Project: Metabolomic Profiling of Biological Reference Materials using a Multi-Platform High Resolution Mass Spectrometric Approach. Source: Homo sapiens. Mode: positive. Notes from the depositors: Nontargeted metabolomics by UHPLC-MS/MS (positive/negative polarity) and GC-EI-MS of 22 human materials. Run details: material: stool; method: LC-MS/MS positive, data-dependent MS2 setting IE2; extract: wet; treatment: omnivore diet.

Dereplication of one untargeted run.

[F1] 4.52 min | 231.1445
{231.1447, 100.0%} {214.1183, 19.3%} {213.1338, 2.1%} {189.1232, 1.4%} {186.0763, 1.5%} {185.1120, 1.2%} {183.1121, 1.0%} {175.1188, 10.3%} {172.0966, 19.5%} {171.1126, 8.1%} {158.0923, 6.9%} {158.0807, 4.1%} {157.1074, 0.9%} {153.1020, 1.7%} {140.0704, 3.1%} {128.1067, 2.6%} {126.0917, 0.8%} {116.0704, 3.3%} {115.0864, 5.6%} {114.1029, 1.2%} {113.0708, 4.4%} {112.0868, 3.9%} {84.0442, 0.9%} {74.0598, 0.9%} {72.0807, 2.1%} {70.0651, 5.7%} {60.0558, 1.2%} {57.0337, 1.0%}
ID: C9H19N4O3+; most likely C9H18N4O3 as [M+H]+. No structure assigned. Class: Carboxylic acids and derivatives.
Peak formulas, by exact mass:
- m/z 57.0337 C3H5O+ (loss of C6H14N4O2)
- m/z 70.0651 C4H8N+ (loss of C5H11N3O3)
- m/z 72.0807 C4H10N+ (loss of C5H9N3O3)
- m/z 74.0598 C3H8NO+ (loss of C6H11N3O2)
- m/z 84.0442 C4H6NO+ (loss of C5H13N3O2)
- m/z 112.0868 C5H10N3+ (loss of C4H9NO3)
- m/z 113.0708 C5H9N2O+ (loss of C4H10N2O2)
- m/z 114.1029 C5H12N3+ (loss of C4H7NO3)
- m/z 115.0864 C5H11N2O+ (loss of C4H8N2O2)
- m/z 116.0704 C5H10NO2+ (loss of C4H9N3O)
- m/z 126.0917 C7H12NO+ (loss of C2H7N3O2)
- m/z 128.1067 C7H14NO+ (loss of C2H5N3O2)
- m/z 140.0704 C7H10NO2+ (loss of C2H9N3O)
- m/z 153.1020 C8H13N2O+ (loss of CH6N2O2)
- m/z 157.1074 C6H13N4O+ (loss of C3H6O2)
- m/z 158.0807 C7H12NO3+ (loss of C2H7N3)
- m/z 158.0923 C6H12N3O2+ (loss of C3H7NO)
- m/z 171.1126 C8H15N2O2+ (loss of CH4N2O)
- m/z 172.0966 C8H14NO3+ (loss of CH5N3)
- m/z 175.1188 C6H15N4O2+ (loss of C3H4O)
- m/z 189.1232 C8H17N2O3+ (loss of CH2N2)
- m/z 213.1338 C9H17N4O2+ (loss of H2O)
- m/z 214.1183 C9H16N3O3+ (loss of NH3)
- m/z 231.1447 C9H19N4O3+ precursor

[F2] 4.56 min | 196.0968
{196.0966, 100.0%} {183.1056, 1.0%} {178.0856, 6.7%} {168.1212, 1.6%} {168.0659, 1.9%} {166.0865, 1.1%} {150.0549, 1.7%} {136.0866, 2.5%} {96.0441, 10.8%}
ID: Tentative composition C10H14NO3+.
Peak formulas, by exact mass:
- m/z 96.0441 C5H6NO+ (loss of C5H8O2)
- m/z 150.0549 C8H8NO2+ (loss of C2H6O)
- m/z 166.0865 C9H12NO2+ (loss of CH2O)
- m/z 168.0659 C8H10NO3+ (loss of C2H4)
- m/z 178.0856 C10H12NO2+ (loss of H2O)
- m/z 196.0966 C10H14NO3+ precursor
Ranked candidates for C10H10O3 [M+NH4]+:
- 2-methyl-2,3-dihydro-1-benzofuran-5-carboxylic acid, CC1Cc2cc(C(=O)O)ccc2O1 11%
- none of these 89%

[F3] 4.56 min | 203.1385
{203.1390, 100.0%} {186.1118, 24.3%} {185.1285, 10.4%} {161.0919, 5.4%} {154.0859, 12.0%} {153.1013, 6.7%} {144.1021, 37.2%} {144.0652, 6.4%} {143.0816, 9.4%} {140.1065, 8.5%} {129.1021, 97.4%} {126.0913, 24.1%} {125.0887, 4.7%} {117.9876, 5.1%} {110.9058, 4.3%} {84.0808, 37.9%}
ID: C9H19N2O3+; most likely C9H18N2O3 as [M+H]+. No structure assigned. Class: Carboxylic acids and derivatives.
Peak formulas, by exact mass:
- m/z 84.0808 C5H10N+ (loss of C4H9NO3)
- m/z 126.0913 C7H12NO+ (loss of C2H7NO2)
- m/z 129.1021 C6H13N2O+ (loss of C3H6O2)
- m/z 140.1065 C8H14NO+ (loss of CH5NO2)
- m/z 143.0816 C6H11N2O2+ (loss of C3H8O)
- m/z 144.0652 C6H10NO3+ (loss of C3H9N)
- m/z 144.1021 C7H14NO2+ (loss of C2H5NO)
- m/z 153.1013 C8H13N2O+ (loss of CH6O2)
- m/z 154.0859 C8H12NO2+ (loss of CH7NO)
- m/z 161.0919 C6H13N2O3+ (loss of C3H6)
- m/z 185.1285 C9H17N2O2+ (loss of H2O)
- m/z 186.1118 C9H16NO3+ (loss of NH3)
- m/z 203.1390 C9H19N2O3+ precursor
Ranked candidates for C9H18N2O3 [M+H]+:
- N(alpha)-acetyl-lysine methyl ester, COC(=O)C(CCCCN)NC(C)=O 47%
- none of these 53%

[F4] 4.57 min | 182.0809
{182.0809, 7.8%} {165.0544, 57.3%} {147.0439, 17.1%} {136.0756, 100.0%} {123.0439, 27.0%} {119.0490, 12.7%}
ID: [M+H]+ of Tyrosine (C9H11NO3); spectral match. NC(Cc1ccc(O)cc1)C(=O)O. Compound class: Carboxylic acids and derivatives.
Peak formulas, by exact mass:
- m/z 119.0490 C8H7O+ (loss of CH5NO2)
- m/z 123.0439 C7H7O2+ (loss of C2H5NO)
- m/z 136.0756 C8H10NO+ (loss of CH2O2)
- m/z 147.0439 C9H7O2+ (loss of H2O + NH3)
- m/z 165.0544 C9H9O3+ (loss of NH3)
- m/z 182.0809 C9H12NO3+ precursor

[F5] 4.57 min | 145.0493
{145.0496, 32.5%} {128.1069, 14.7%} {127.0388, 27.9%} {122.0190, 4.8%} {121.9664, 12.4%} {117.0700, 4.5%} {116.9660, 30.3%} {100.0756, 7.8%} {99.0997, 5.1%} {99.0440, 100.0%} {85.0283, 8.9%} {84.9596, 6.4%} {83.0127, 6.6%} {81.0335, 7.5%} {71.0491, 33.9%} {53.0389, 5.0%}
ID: Ion formula C6H9O4+; adduct and structure open.
Peak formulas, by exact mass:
- m/z 53.0389 C4H5+ (loss of C2H4O4)
- m/z 71.0491 C4H7O+ (loss of C2H2O3)
- m/z 81.0335 C5H5O+ (loss of CH2O2 + H2O)
- m/z 83.0127 C4H3O2+ (loss of C2H6O2)
- m/z 85.0283 C4H5O2+ (loss of C2H4O2)
- m/z 99.0440 C5H7O2+ (loss of CH2O2)
- m/z 127.0388 C6H7O3+ (loss of H2O)
- m/z 145.0496 C6H9O4+ precursor

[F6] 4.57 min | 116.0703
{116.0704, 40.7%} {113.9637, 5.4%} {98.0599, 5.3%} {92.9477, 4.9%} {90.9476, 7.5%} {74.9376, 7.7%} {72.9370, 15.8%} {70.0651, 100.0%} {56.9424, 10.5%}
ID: Ion formula C5H10NO2+; adduct and structure open. Class: Carboxylic acids and derivatives. Possibly formed in the source.
Peak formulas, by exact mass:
- m/z 70.0651 C4H8N+ (loss of CH2O2)
- m/z 98.0599 C5H8NO+ (loss of H2O)
- m/z 116.0704 C5H10NO2+ precursor

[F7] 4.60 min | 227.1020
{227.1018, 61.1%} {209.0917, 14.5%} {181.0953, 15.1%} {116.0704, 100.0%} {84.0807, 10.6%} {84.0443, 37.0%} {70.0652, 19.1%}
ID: C10H14N2O4, seen as [M+H]+. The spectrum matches PyroGlu-Pro, O=C1CCC(C(=O)N2CCCC2C(=O)O)N1 (MSI level 2). (Organic acids and derivatives > Carboxylic acids and derivatives).
Peak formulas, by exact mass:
- m/z 70.0652 C4H8N+ pyrrolinium (proline/pyrrolidine immonium)
- m/z 84.0443 C4H6NO+ (loss of C6H9NO3)
- m/z 84.0807 C5H10N+ (loss of C5H5NO4)
- m/z 116.0704 C5H10NO2+ (loss of C5H5NO2)
- m/z 209.0917 C10H13N2O3+ (loss of H2O)
- m/z 227.1018 C10H15N2O4+ precursor

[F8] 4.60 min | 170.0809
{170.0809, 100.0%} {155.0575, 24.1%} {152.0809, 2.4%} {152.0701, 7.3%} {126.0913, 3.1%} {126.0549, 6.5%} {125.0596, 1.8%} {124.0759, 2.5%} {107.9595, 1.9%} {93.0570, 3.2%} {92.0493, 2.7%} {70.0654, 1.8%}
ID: C8H12NO3+; most likely C8H11NO3 as [M+H]+. No structure assigned.
Peak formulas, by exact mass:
- m/z 70.0654 C4H8N+ (loss of C4H4O3)
- m/z 92.0493 C6H6N+ (loss of C2H6O3)
- m/z 93.0570 C6H7N+•
- m/z 124.0759 C7H10NO+ (loss of CH2O2)
- m/z 125.0596 C7H9O2+ (loss of CH3NO)
- m/z 126.0549 C6H8NO2+ (loss of C2H4O)
- m/z 126.0913 C7H12NO+ (loss of CO2)
- m/z 152.0701 C8H10NO2+ (loss of H2O)
- m/z 155.0575 C7H9NO3+•
- m/z 170.0809 C8H12NO3+ precursor

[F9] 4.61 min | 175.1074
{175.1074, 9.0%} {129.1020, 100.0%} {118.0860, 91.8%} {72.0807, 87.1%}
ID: Neutral formula C7H14N2O3 ([M+H]+); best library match Gly-Val, SMILES CC(C)C(N=C(O)CN)C(=O)O. Alternative with the same formula: CC(CC(N)=O)NC(C)C(=O)O. (Carboxylic acids and derivatives).
Peak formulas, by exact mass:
- m/z 72.0807 C4H10N+ (loss of C3H5NO3)
- m/z 118.0860 C5H12NO2+ (loss of C2H3NO)
- m/z 129.1020 C6H13N2O+ (loss of CH2O2)
- m/z 175.1074 C7H15N2O3+ precursor

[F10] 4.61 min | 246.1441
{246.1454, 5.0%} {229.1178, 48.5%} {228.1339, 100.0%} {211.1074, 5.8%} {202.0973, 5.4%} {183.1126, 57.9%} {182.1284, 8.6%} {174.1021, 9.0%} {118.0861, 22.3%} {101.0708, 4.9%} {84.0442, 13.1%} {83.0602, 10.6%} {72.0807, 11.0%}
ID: C10H20N3O4+; most likely C10H19N3O4 as [M+H]+. No structure assigned. Class: Carboxylic acids and derivatives.
Peak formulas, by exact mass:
- m/z 72.0807 C4H10N+ (loss of C6H10N2O4)
- m/z 83.0602 C4H7N2+ (loss of C6H13NO4)
- m/z 84.0442 C4H6NO+ (loss of C6H14N2O3)
- m/z 101.0708 C4H9N2O+ (loss of C6H11NO3)
- m/z 118.0861 C5H12NO2+ (loss of C5H8N2O2)
- m/z 174.1021 C10H12N3+ (loss of H8O4)
- m/z 182.1284 C9H16N3O+ (loss of CH2O2 + H2O)
- m/z 183.1126 C9H15N2O2+ (loss of CH5NO2)
- m/z 211.1074 C10H15N2O3+ (loss of H2O + NH3)
- m/z 228.1339 C10H18N3O3+ (loss of H2O)
- m/z 229.1178 C10H17N2O4+ (loss of NH3)
- m/z 246.1454 C10H20N3O4+ precursor
Ranked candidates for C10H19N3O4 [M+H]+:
- Glutaminyl-Valine, CC(C)C(NC(=O)C(N)CCC(N)=O)C(=O)O 24%
- none of these 76%

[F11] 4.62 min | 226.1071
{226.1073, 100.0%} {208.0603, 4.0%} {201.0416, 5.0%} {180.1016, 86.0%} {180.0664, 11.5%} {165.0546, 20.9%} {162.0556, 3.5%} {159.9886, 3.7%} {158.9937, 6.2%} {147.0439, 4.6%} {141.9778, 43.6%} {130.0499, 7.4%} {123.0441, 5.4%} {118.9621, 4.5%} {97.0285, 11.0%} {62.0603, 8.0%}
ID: C11H16NO4+; most likely C11H15NO4 as [M+H]+. No structure assigned. Class: Carboxylic acids and derivatives.
Peak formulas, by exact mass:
- m/z 62.0603 C2H8NO+ (loss of C9H8O3)
- m/z 97.0285 C5H5O2+ (loss of C6H11NO2)
- m/z 123.0441 C7H7O2+ (loss of C4H9NO2)
- m/z 130.0499 C5H8NO3+ (loss of C6H8O)
- m/z 147.0439 C9H7O2+ (loss of C2H9NO2)
- m/z 162.0556 C9H8NO2+ (loss of C2H8O2)
- m/z 165.0546 C9H9O3+ (loss of C2H7NO)
- m/z 180.1016 C10H14NO2+ (loss of CH2O2)
- m/z 226.1073 C11H16NO4+ precursor

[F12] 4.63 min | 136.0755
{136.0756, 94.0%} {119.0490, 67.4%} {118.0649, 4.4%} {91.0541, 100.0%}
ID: Ion formula C8H10NO+; adduct and structure open. Possibly formed in the source.
Peak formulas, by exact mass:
- m/z 91.0541 C7H7+ (loss of CH3NO)
- m/z 118.0649 C8H8N+ (loss of H2O)
- m/z 119.0490 C8H7O+ (loss of NH3)
- m/z 136.0756 C8H10NO+ precursor
